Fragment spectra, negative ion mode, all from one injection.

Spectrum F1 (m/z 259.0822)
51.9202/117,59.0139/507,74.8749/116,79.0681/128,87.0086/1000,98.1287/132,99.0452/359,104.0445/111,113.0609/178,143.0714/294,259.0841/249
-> Composition C11H15O7-; not identified further. RT = 314 s CE 30.
Fragment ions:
59.0139 C2H3O2-
87.0086 C3H3O3-
99.0452 C5H7O2-
113.0609 C6H9O2-
143.0714 C7H11O3-
259.0841 precursor

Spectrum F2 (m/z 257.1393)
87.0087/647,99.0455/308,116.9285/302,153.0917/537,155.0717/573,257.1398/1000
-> Composition C13H21O5-; not identified further. RT = 314 s CE 30.
Fragment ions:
87.0087 C3H3O3-
99.0455 C5H7O2-
153.0917 C9H13O2-
155.0717 C8H11O3-
257.1398 precursor

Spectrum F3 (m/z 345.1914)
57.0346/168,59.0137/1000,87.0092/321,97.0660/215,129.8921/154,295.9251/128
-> Composition C17H29O7-; not identified further. RT = 314 s CE 30.
Fragment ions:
57.0346 C3H5O-
59.0137 C2H3O2-
87.0092 C3H3O3-
97.0660 C6H9O-

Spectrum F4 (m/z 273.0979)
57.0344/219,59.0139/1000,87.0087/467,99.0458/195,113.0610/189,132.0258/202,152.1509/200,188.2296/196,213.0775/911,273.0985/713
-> Composition C12H17O7-; not identified further. RT = 316 s CE 30.
Fragment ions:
57.0344 C3H5O-
59.0139 C2H3O2-
87.0087 C3H3O3-
99.0458 C5H7O2-
113.0610 C6H9O2-
213.0775 C10H13O5- (loss of C2H4O2)
273.0985 precursor

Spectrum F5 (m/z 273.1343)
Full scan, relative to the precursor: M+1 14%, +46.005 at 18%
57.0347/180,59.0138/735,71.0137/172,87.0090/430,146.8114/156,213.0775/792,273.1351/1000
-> Composition C13H21O6-; not identified further. RT = 314 s CE 30.
Fragment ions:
57.0347 C3H5O-
59.0138 C2H3O2-
71.0137 C3H3O2-
87.0090 C3H3O3-
213.0775 C10H13O5- (loss of C3H8O)
273.1351 precursor

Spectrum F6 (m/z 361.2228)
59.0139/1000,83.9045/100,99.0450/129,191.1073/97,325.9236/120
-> Composition C18H33O7-; not identified further. RT = 315 s CE 30.
Fragment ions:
59.0139 C2H3O2-
99.0450 C5H7O2-
191.1073 C12H15O2-

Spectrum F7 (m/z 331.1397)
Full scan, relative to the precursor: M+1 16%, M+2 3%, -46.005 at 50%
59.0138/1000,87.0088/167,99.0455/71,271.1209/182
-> Composition C15H23O8-; not identified further. RT = 314 s CE 30.
Fragment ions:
59.0138 C2H3O2-
87.0088 C3H3O3-
99.0455 C5H7O2-

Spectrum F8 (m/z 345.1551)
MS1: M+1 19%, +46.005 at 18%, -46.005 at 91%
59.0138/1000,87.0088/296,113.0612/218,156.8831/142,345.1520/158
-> Composition C16H25O8-; not identified further. RT = 314 s CE 30.
Fragment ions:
59.0138 C2H3O2-
87.0088 C3H3O3-
113.0612 C6H9O2-
345.1520 precursor

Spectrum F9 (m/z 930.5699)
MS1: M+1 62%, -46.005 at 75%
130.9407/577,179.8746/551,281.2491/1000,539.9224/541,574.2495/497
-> Not annotated. RT = 314 s CE 30.

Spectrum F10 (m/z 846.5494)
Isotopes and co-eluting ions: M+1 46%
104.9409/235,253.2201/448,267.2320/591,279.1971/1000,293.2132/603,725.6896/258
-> Unknown. RT = 315 s CE 30.

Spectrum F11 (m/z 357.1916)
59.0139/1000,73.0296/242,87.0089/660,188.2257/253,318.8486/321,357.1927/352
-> Composition C18H29O7-; not identified further. RT = 316 s CE 30.
Fragment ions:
59.0139 C2H3O2-
73.0296 C3H5O2-
87.0089 C3H3O3-
357.1927 precursor

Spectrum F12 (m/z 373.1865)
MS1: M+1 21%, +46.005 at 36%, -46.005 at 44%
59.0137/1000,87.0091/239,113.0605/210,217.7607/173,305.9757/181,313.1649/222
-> Composition C18H29O8-; not identified further. RT = 315 s CE 30.
Fragment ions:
59.0137 C2H3O2-
87.0091 C3H3O3-
113.0605 C6H9O2-
313.1649 C16H25O6- (loss of C2H4O2)

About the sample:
Organism or sample type: Caenorhabditis elegans
MS platform: Thermo Orbitrap ID-X Tribrid
Study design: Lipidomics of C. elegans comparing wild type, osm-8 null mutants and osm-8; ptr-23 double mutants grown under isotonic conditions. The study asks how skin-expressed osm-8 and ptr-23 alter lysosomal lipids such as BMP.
Material: whole worms (day 1 adults)
Method: negative mode lipidomics, C18
Medium: NGM plates with OP50, 51 mM NaCl
Time: day 1 adult
Genotype: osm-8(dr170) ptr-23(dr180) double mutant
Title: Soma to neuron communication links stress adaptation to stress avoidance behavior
